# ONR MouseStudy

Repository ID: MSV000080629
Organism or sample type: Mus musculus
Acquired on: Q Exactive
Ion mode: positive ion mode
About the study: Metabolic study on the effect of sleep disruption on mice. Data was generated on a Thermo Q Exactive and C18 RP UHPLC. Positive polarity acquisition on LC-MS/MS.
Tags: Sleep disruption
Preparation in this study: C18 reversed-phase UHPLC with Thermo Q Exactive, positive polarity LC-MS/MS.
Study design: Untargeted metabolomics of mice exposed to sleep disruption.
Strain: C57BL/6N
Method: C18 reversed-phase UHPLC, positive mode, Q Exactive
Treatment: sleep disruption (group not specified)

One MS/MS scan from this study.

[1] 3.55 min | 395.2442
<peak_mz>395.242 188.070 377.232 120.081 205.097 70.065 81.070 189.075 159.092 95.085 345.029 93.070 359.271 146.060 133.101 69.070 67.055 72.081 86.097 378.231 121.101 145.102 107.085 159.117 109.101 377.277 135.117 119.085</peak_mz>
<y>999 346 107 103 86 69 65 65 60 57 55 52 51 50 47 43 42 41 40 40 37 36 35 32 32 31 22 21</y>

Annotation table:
1 (395.2442): Best formula C23H30N4O2 as [M+H]+; not identified further.
Annotated peaks: 67.055 C5H7+ | 69.070 C5H9+ | 70.065 C4H8N+ | 72.081 C4H10N+ | 81.070 C6H9+ | 86.097 C5H12N+ | 93.070 C7H9+ | 95.085 C7H11+ | 107.085 C8H11+ | 109.101 C8H13+ | 119.085 C9H11+ | 120.081 C8H10N+ | 121.101 C9H13+ | 133.101 C10H13+ | 135.117 C10H15+ | 145.102 C11H13+ | 146.060 C9H8NO+ | 159.092 C10H11N2+ | 159.117 C12H15+ | 188.070 C11H10NO2+ | 205.097 C11H13N2O2+ (C12H18N2 lost) | 377.232 C23H29N4O+ (H2O lost) | 395.242 precursor
